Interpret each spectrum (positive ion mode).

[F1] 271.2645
271.263,1.00 [C17H35O2+ (precursor)]
57.071,0.45 [C4H9+]
103.076,0.31 [C5H11O2+]
71.086,0.25 [C5H11+]
117.092,0.20 [C6H13O2+]
83.086,0.20 [C6H11+]
69.071,0.19 [C5H9+]
85.102,0.16 [C6H13+]
97.102,0.15 [C7H13+]
55.055,0.09 [C4H7+]
81.071,0.08 [C6H9+]
97.066,0.08 [C6H9O+]
89.061,0.08
131.107,0.08 [C7H15O2+]
107.086,0.04 [C8H11+]
95.086,0.04 [C7H11+]
73.066,0.04 [C4H9O+]
111.081,0.03 [C7H11O+]
135.118,0.03 [C10H15+]
109.102,0.03 [C8H13+]
145.122,0.03
121.102,0.03 [C9H13+]
Interpretation: C17H35O2+; most likely C17H34O2 as [M+H]+. No structure assigned. Class: Fatty Acyls. Confidence 0.99. Eluted at 36.4 min.
Chance of each structure for C17H34O2 [M+H]+: 0.38 Methyl hexadecanoate, CCCCCCCCCCCCCCCC(=O)OC; 0.62 other

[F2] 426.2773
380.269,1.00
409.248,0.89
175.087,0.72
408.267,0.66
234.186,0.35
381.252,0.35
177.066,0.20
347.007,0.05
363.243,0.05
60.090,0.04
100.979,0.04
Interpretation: No annotation. Eluted at 36.2 min.

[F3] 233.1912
233.190,1.00 [C16H25O+ (precursor)]
121.102,0.31 [C9H13+]
95.086,0.29 [C7H11+]
215.179,0.27
109.102,0.26 [C8H13+]
81.071,0.25 [C6H9+]
67.055,0.22 [C5H7+]
107.086,0.22 [C8H11+]
133.102,0.21 [C10H13+]
147.118,0.20 [C11H15+]
135.117,0.19 [C10H15+]
159.118,0.17 [C12H15+]
93.071,0.17 [C7H9+]
83.087,0.15 [C6H11+]
119.086,0.14 [C9H11+]
123.117,0.14 [C9H15+]
105.071,0.13 [C8H9+]
95.050,0.09 [C6H7O+]
131.086,0.09 [C10H11+]
151.112,0.09 [C10H15O+]
163.112,0.09 [C11H15O+]
191.180,0.08 [C14H23+]
Interpretation: The ion is C16H25O+. Confidence 1.00. Eluted at 36.2 min.

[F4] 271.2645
271.263,1.00 [C17H35O2+ (precursor)]
57.071,0.51 [C4H9+]
103.076,0.38 [C5H11O2+]
71.086,0.30 [C5H11+]
69.071,0.23 [C5H9+]
83.086,0.20 [C6H11+]
117.091,0.19 [C6H13O2+]
85.102,0.17 [C6H13+]
97.102,0.14 [C7H13+]
55.055,0.11 [C4H7+]
81.071,0.10 [C6H9+]
131.107,0.08 [C7H15O2+]
97.065,0.07 [C6H9O+]
73.066,0.06 [C4H9O+]
95.086,0.06 [C7H11+]
89.060,0.06
71.050,0.04 [C4H7O+]
139.112,0.04 [C9H15O+]
135.117,0.03 [C10H15+]
111.081,0.03 [C7H11O+]
121.101,0.03 [C9H13+]
93.071,0.03 [C7H9+]
Interpretation: C17H35O2+; most likely C17H34O2 as [M+H]+. No structure assigned. Class: Fatty Acyls. Confidence 0.99. Eluted at 36.1 min.
Chance of each structure for C17H34O2 [M+H]+: 0.38 Methyl hexadecanoate, CCCCCCCCCCCCCCCC(=O)OC; 0.62 other

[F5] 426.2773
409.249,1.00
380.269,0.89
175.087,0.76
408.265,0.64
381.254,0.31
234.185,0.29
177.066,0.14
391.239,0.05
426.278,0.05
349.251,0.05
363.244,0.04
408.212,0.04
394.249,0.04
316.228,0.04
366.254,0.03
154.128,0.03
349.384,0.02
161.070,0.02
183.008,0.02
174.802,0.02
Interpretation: Unassigned. Eluted at 36.6 min.

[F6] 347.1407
347.139,1.00 [C21H19N2O3+ (precursor)]
230.082,0.61 [C13H12NO3+]
186.056,0.16 [C11H8NO2+]
172.039,0.05 [C10H6NO2+]
230.103,0.04
288.846,0.03
329.128,0.03
241.294,0.03
122.054,0.03
Interpretation: C21H19N2O3+; most likely C21H18N2O3 as [M+H]+. No structure assigned. Confidence 0.98. Eluted at 36.8 min.

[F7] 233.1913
233.190,1.00 [C16H25O+ (precursor)]
81.071,0.34 [C6H9+]
215.180,0.33 [C16H23+]
95.086,0.31 [C7H11+]
135.117,0.26 [C10H15+]
121.102,0.24 [C9H13+]
133.101,0.22 [C10H13+]
67.055,0.21 [C5H7+]
109.102,0.13 [C8H13+]
93.071,0.12 [C7H9+]
149.134,0.10 [C11H17+]
151.112,0.10 [C10H15O+]
147.117,0.10 [C11H15+]
83.086,0.09 [C6H11+]
79.055,0.09 [C6H7+]
149.096,0.08 [C10H13O+]
159.117,0.08 [C12H15+]
105.071,0.08 [C8H9+]
191.180,0.07 [C14H23+]
204.934,0.07
119.086,0.07 [C9H11+]
117.071,0.07 [C9H9+]
Interpretation: The ion is C16H25O+. Confidence 1.00. Eluted at 36.2 min.

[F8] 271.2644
271.263,1.00 [C17H35O2+ (precursor)]
57.071,0.54 [C4H9+]
71.087,0.35 [C5H11+]
103.076,0.34 [C5H11O2+]
117.091,0.25 [C6H13O2+]
69.071,0.22 [C5H9+]
83.086,0.21 [C6H11+]
85.102,0.18 [C6H13+]
97.102,0.14 [C7H13+]
55.055,0.11 [C4H7+]
95.086,0.09 [C7H11+]
135.117,0.08 [C10H15+]
81.071,0.07 [C6H9+]
97.065,0.06 [C6H9O+]
121.101,0.06 [C9H13+]
59.050,0.06 [C3H7O+]
109.102,0.04 [C8H13+]
89.060,0.04
131.107,0.04 [C7H15O2+]
139.112,0.03 [C9H15O+]
73.066,0.03 [C4H9O+]
125.096,0.03 [C8H13O+]
Interpretation: C17H35O2+; most likely C17H34O2 as [M+H]+. No structure assigned. Class: Fatty Acyls. Confidence 0.99. Eluted at 36.0 min.
Chance of each structure for C17H34O2 [M+H]+: 0.38 Methyl hexadecanoate, CCCCCCCCCCCCCCCC(=O)OC; 0.62 other

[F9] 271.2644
271.263,1.00 [C17H35O2+ (precursor)]
57.071,0.53 [C4H9+]
103.076,0.35 [C5H11O2+]
71.087,0.27 [C5H11+]
69.071,0.22 [C5H9+]
117.091,0.20 [C6H13O2+]
83.086,0.20 [C6H11+]
85.102,0.15 [C6H13+]
97.102,0.13 [C7H13+]
95.086,0.09 [C7H11+]
55.055,0.08 [C4H7+]
81.071,0.08 [C6H9+]
111.081,0.07 [C7H11O+]
71.050,0.06 [C4H7O+]
59.050,0.06 [C3H7O+]
89.060,0.06
121.101,0.05 [C9H13+]
135.117,0.05 [C10H15+]
131.107,0.05 [C7H15O2+]
109.102,0.03 [C8H13+]
93.071,0.03 [C7H9+]
125.097,0.03 [C8H13O+]
Interpretation: C17H35O2+; most likely C17H34O2 as [M+H]+. No structure assigned. Class: Fatty Acyls. Confidence 0.99. Eluted at 36.1 min.
Chance of each structure for C17H34O2 [M+H]+: 0.38 Methyl hexadecanoate, CCCCCCCCCCCCCCCC(=O)OC; 0.62 other

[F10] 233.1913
233.190,1.00 [C16H25O+ (precursor)]
135.117,0.28 [C10H15+]
95.086,0.26 [C7H11+]
121.101,0.26 [C9H13+]
215.180,0.25 [C16H23+]
81.071,0.25 [C6H9+]
109.102,0.22 [C8H13+]
133.101,0.17 [C10H13+]
151.112,0.16 [C10H15O+]
67.055,0.16 [C5H7+]
107.086,0.16 [C8H11+]
123.117,0.15 [C9H15+]
163.112,0.13 [C11H15O+]
191.180,0.13 [C14H23+]
159.117,0.12 [C12H15+]
147.117,0.12 [C11H15+]
189.164,0.12 [C14H21+]
93.071,0.12 [C7H9+]
83.086,0.12 [C6H11+]
119.086,0.12 [C9H11+]
105.071,0.11 [C8H9+]
131.086,0.10 [C10H11+]
Interpretation: The ion is C16H25O+. Confidence 1.00. Eluted at 36.2 min.

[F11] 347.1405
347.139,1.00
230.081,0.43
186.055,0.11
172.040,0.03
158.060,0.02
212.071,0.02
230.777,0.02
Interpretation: Unknown. Eluted at 36.8 min.

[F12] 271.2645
271.263,1.00 [C17H35O2+ (precursor)]
57.071,0.51 [C4H9+]
103.076,0.38 [C5H11O2+]
71.087,0.27 [C5H11+]
69.071,0.20 [C5H9+]
117.092,0.20 [C6H13O2+]
83.087,0.17 [C6H11+]
85.102,0.15 [C6H13+]
97.102,0.11 [C7H13+]
55.055,0.10 [C4H7+]
81.071,0.09 [C6H9+]
95.086,0.09 [C7H11+]
131.107,0.08 [C7H15O2+]
125.097,0.08 [C8H13O+]
97.066,0.08 [C6H9O+]
89.061,0.07
73.066,0.06 [C4H9O+]
109.102,0.05 [C8H13+]
111.081,0.04 [C7H11O+]
121.102,0.04 [C9H13+]
59.050,0.04 [C3H7O+]
93.070,0.03 [C7H9+]
Interpretation: C17H35O2+; most likely C17H34O2 as [M+H]+. No structure assigned. Class: Fatty Acyls. Confidence 0.99. Eluted at 36.2 min.
Chance of each structure for C17H34O2 [M+H]+: 0.38 Methyl hexadecanoate, CCCCCCCCCCCCCCCC(=O)OC; 0.62 other

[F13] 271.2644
271.263,1.00 [C17H35O2+ (precursor)]
57.071,0.48 [C4H9+]
103.076,0.34 [C5H11O2+]
71.086,0.28 [C5H11+]
117.092,0.23 [C6H13O2+]
69.071,0.20 [C5H9+]
85.102,0.19 [C6H13+]
83.086,0.18 [C6H11+]
97.102,0.14 [C7H13+]
55.055,0.10 [C4H7+]
81.071,0.09 [C6H9+]
95.086,0.08 [C7H11+]
135.117,0.08 [C10H15+]
131.107,0.08 [C7H15O2+]
97.066,0.07 [C6H9O+]
149.133,0.06 [C11H17+]
109.102,0.06 [C8H13+]
93.070,0.04 [C7H9+]
125.096,0.03 [C8H13O+]
121.102,0.03 [C9H13+]
89.060,0.03
111.081,0.03 [C7H11O+]
Interpretation: C17H35O2+; most likely C17H34O2 as [M+H]+. No structure assigned. Class: Fatty Acyls. Confidence 0.99. Eluted at 36.1 min.
Chance of each structure for C17H34O2 [M+H]+: 0.38 Methyl hexadecanoate, CCCCCCCCCCCCCCCC(=O)OC; 0.62 other

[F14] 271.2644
271.263,1.00 [C17H35O2+ (precursor)]
57.071,0.60 [C4H9+]
103.076,0.50 [C5H11O2+]
257.092,0.47
71.086,0.30 [C5H11+]
83.086,0.26 [C6H11+]
117.091,0.25 [C6H13O2+]
69.071,0.23 [C5H9+]
85.102,0.21 [C6H13+]
229.097,0.18
97.102,0.17 [C7H13+]
55.055,0.15 [C4H7+]
211.086,0.12
95.086,0.09 [C7H11+]
131.107,0.08 [C7H15O2+]
81.071,0.08 [C6H9+]
89.060,0.07
135.117,0.07 [C10H15+]
73.066,0.07 [C4H9O+]
111.081,0.06 [C7H11O+]
97.065,0.04 [C6H9O+]
121.102,0.04 [C9H13+]
Interpretation: C17H35O2+; most likely C17H34O2 as [M+H]+. No structure assigned. Class: Fatty Acyls. Confidence 0.97. Eluted at 36.7 min.
Chance of each structure for C17H34O2 [M+H]+: 0.37 Methyl hexadecanoate, CCCCCCCCCCCCCCCC(=O)OC; 0.63 other

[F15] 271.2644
271.263,1.00 [C17H35O2+ (precursor)]
57.071,0.51 [C4H9+]
103.076,0.39 [C5H11O2+]
71.086,0.32 [C5H11+]
117.091,0.25 [C6H13O2+]
83.086,0.17 [C6H11+]
85.102,0.17 [C6H13+]
69.071,0.16 [C5H9+]
97.102,0.14 [C7H13+]
55.055,0.12 [C4H7+]
97.065,0.08 [C6H9O+]
121.101,0.07 [C9H13+]
81.071,0.06 [C6H9+]
135.117,0.06 [C10H15+]
89.060,0.06
95.086,0.06 [C7H11+]
131.107,0.06 [C7H15O2+]
125.097,0.06 [C8H13O+]
109.102,0.04 [C8H13+]
73.066,0.04 [C4H9O+]
111.117,0.03 [C8H15+]
71.050,0.03 [C4H7O+]
Interpretation: C17H35O2+; most likely C17H34O2 as [M+H]+. No structure assigned. Class: Fatty Acyls. Confidence 0.99. Eluted at 36.5 min.
Chance of each structure for C17H34O2 [M+H]+: 0.38 Methyl hexadecanoate, CCCCCCCCCCCCCCCC(=O)OC; 0.62 other

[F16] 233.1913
233.190,1.00 [C16H25O+ (precursor)]
109.102,0.31 [C8H13+]
81.071,0.29 [C6H9+]
95.086,0.28 [C7H11+]
215.179,0.27
121.102,0.26 [C9H13+]
67.055,0.25 [C5H7+]
133.102,0.23 [C10H13+]
147.117,0.21 [C11H15+]
135.117,0.21 [C10H15+]
93.071,0.17 [C7H9+]
107.086,0.16 [C8H11+]
119.086,0.14 [C9H11+]
95.050,0.14 [C6H7O+]
151.112,0.14 [C10H15O+]
163.112,0.13
145.101,0.12 [C11H13+]
159.117,0.12
123.117,0.11 [C9H15+]
131.086,0.11 [C10H11+]
91.055,0.10 [C7H7+]
105.070,0.10 [C8H9+]
Interpretation: The ion is C16H25O+. Confidence 1.00. Eluted at 36.0 min.

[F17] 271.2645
271.263,1.00 [C17H35O2+ (precursor)]
57.071,0.54 [C4H9+]
103.076,0.44 [C5H11O2+]
71.086,0.31 [C5H11+]
117.091,0.22 [C6H13O2+]
83.086,0.20 [C6H11+]
69.071,0.17 [C5H9+]
85.102,0.17 [C6H13+]
97.102,0.13 [C7H13+]
55.055,0.10 [C4H7+]
89.060,0.09
81.071,0.08 [C6H9+]
131.107,0.07 [C7H15O2+]
95.086,0.07 [C7H11+]
121.101,0.07 [C9H13+]
149.132,0.06 [C11H17+]
97.066,0.06 [C6H9O+]
111.081,0.06 [C7H11O+]
67.055,0.06 [C5H7+]
135.117,0.06
59.050,0.05 [C3H7O+]
73.066,0.03 [C4H9O+]
Interpretation: C17H35O2+; most likely C17H34O2 as [M+H]+. No structure assigned. Class: Fatty Acyls. Confidence 0.99. Eluted at 36.4 min.
Chance of each structure for C17H34O2 [M+H]+: 0.38 Methyl hexadecanoate, CCCCCCCCCCCCCCCC(=O)OC; 0.62 other

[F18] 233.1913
233.190,1.00 [C16H25O+ (precursor)]
81.071,0.28 [C6H9+]
215.180,0.28
95.086,0.28 [C7H11+]
121.102,0.28 [C9H13+]
67.055,0.24 [C5H7+]
109.102,0.24 [C8H13+]
135.117,0.23 [C10H15+]
133.101,0.23 [C10H13+]
107.086,0.20 [C8H11+]
93.071,0.19 [C7H9+]
151.112,0.17 [C10H15O+]
147.117,0.16 [C11H15+]
95.050,0.15 [C6H7O+]
119.086,0.14 [C9H11+]
105.071,0.14 [C8H9+]
191.179,0.14
163.112,0.14 [C11H15O+]
83.086,0.13 [C6H11+]
131.086,0.12 [C10H11+]
145.101,0.12 [C11H13+]
55.055,0.11 [C4H7+]
Interpretation: The ion is C16H25O+. Confidence 1.00. Eluted at 36.1 min.

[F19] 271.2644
271.263,1.00 [C17H35O2+ (precursor)]
57.071,0.51 [C4H9+]
103.076,0.36 [C5H11O2+]
257.092,0.32
71.086,0.26 [C5H11+]
69.071,0.19 [C5H9+]
117.092,0.17 [C6H13O2+]
85.102,0.17 [C6H13+]
83.086,0.15 [C6H11+]
97.102,0.12 [C7H13+]
229.098,0.12
55.055,0.11 [C4H7+]
95.086,0.08 [C7H11+]
81.071,0.08 [C6H9+]
131.107,0.07 [C7H15O2+]
73.066,0.06 [C4H9O+]
111.081,0.05 [C7H11O+]
135.118,0.05 [C10H15+]
97.066,0.04 [C6H9O+]
89.060,0.04
109.101,0.04 [C8H13+]
211.087,0.04
Interpretation: C17H35O2+; most likely C17H34O2 as [M+H]+. No structure assigned. Class: Fatty Acyls. Confidence 0.97. Eluted at 36.7 min.
Chance of each structure for C17H34O2 [M+H]+: 0.37 Methyl hexadecanoate, CCCCCCCCCCCCCCCC(=O)OC; 0.63 other

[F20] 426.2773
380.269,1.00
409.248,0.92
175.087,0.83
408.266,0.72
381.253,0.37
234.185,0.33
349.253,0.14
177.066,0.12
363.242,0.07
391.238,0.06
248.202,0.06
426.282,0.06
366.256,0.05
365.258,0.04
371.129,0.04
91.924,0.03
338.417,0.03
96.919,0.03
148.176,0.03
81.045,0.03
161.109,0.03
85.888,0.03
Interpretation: No annotation. Eluted at 36.3 min.

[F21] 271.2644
271.263,1.00 [C17H35O2+ (precursor)]
57.071,0.44 [C4H9+]
103.076,0.31 [C5H11O2+]
71.086,0.28 [C5H11+]
117.091,0.21 [C6H13O2+]
83.086,0.21 [C6H11+]
69.071,0.16 [C5H9+]
97.102,0.15 [C7H13+]
85.102,0.14 [C6H13+]
55.055,0.10 [C4H7+]
81.071,0.09 [C6H9+]
131.107,0.07 [C7H15O2+]
89.060,0.07
95.086,0.07 [C7H11+]
97.065,0.05 [C6H9O+]
125.096,0.05 [C8H13O+]
73.066,0.03 [C4H9O+]
121.101,0.03 [C9H13+]
111.081,0.03 [C7H11O+]
71.050,0.02 [C4H7O+]
67.055,0.02 [C5H7+]
93.070,0.02 [C7H9+]
Interpretation: C17H35O2+; most likely C17H34O2 as [M+H]+. No structure assigned. Class: Fatty Acyls. Confidence 0.99. Eluted at 36.2 min.
Chance of each structure for C17H34O2 [M+H]+: 0.38 Methyl hexadecanoate, CCCCCCCCCCCCCCCC(=O)OC; 0.62 other

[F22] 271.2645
271.263,1.00 [C17H35O2+ (precursor)]
57.071,0.61 [C4H9+]
103.076,0.43 [C5H11O2+]
71.086,0.33 [C5H11+]
69.071,0.24 [C5H9+]
117.091,0.22 [C6H13O2+]
83.086,0.21 [C6H11+]
85.102,0.14 [C6H13+]
55.055,0.14 [C4H7+]
97.102,0.13 [C7H13+]
131.107,0.11 [C7H15O2+]
95.086,0.08 [C7H11+]
135.117,0.07 [C10H15+]
97.065,0.07 [C6H9O+]
125.097,0.06 [C8H13O+]
81.071,0.04 [C6H9+]
73.066,0.04 [C4H9O+]
109.102,0.04 [C8H13+]
149.133,0.04 [C11H17+]
67.055,0.04 [C5H7+]
89.061,0.03
59.050,0.03 [C3H7O+]
Interpretation: C17H35O2+; most likely C17H34O2 as [M+H]+. No structure assigned. Class: Fatty Acyls. Confidence 0.99. Eluted at 36.2 min.
Chance of each structure for C17H34O2 [M+H]+: 0.38 Methyl hexadecanoate, CCCCCCCCCCCCCCCC(=O)OC; 0.62 other

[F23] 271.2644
271.263,1.00 [C17H35O2+ (precursor)]
57.071,0.53 [C4H9+]
103.076,0.42 [C5H11O2+]
71.087,0.38 [C5H11+]
69.071,0.26 [C5H9+]
117.092,0.25 [C6H13O2+]
83.086,0.23 [C6H11+]
85.102,0.20 [C6H13+]
97.102,0.11 [C7H13+]
81.071,0.10 [C6H9+]
55.055,0.10 [C4H7+]
131.107,0.09 [C7H15O2+]
95.086,0.08 [C7H11+]
111.081,0.08 [C7H11O+]
67.055,0.07 [C5H7+]
97.065,0.07 [C6H9O+]
109.102,0.07 [C8H13+]
89.061,0.06
125.097,0.06 [C8H13O+]
135.117,0.04 [C10H15+]
121.102,0.04 [C9H13+]
107.086,0.03 [C8H11+]
Interpretation: C17H35O2+; most likely C17H34O2 as [M+H]+. No structure assigned. Class: Fatty Acyls. Confidence 0.99. Eluted at 36.3 min.
Chance of each structure for C17H34O2 [M+H]+: 0.38 Methyl hexadecanoate, CCCCCCCCCCCCCCCC(=O)OC; 0.62 other

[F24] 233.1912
233.190,1.00 [C16H25O+ (precursor)]
95.086,0.30 [C7H11+]
81.071,0.28 [C6H9+]
135.117,0.26 [C10H15+]
121.102,0.26 [C9H13+]
215.179,0.26
109.102,0.24 [C8H13+]
133.101,0.21 [C10H13+]
67.055,0.21 [C5H7+]
147.117,0.19 [C11H15+]
93.071,0.18 [C7H9+]
151.112,0.15 [C10H15O+]
107.086,0.15 [C8H11+]
159.117,0.15
119.086,0.14 [C9H11+]
163.112,0.14
123.117,0.14 [C9H15+]
95.050,0.14 [C6H7O+]
191.180,0.12 [C14H23+]
175.148,0.12 [C13H19+]
149.133,0.12 [C11H17+]
173.133,0.12 [C13H17+]
Interpretation: The ion is C16H25O+. Confidence 1.00. Eluted at 36.1 min.

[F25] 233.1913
233.190,1.00 [C16H25O+ (precursor)]
215.180,0.34 [C16H23+]
121.101,0.27 [C9H13+]
109.102,0.27 [C8H13+]
67.055,0.26 [C5H7+]
95.086,0.26 [C7H11+]
81.071,0.25 [C6H9+]
135.117,0.22 [C10H15+]
133.101,0.21 [C10H13+]
107.086,0.18 [C8H11+]
119.086,0.17 [C9H11+]
147.117,0.16 [C11H15+]
163.112,0.15
93.071,0.15 [C7H9+]
151.112,0.14 [C10H15O+]
83.086,0.14 [C6H11+]
95.050,0.14 [C6H7O+]
149.133,0.13 [C11H17+]
145.101,0.12 [C11H13+]
191.180,0.11 [C14H23+]
175.149,0.11 [C13H19+]
123.117,0.11 [C9H15+]
Interpretation: The ion is C16H25O+. Confidence 1.00. Eluted at 36.1 min.

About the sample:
Sample origin: Streptomyces coelicolor
MS platform: Diones UltiMate 3000
Preparation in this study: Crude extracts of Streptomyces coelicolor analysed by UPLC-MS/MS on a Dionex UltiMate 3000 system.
Data set: Streptomyces data August 2019
Keywords: Streptomyces
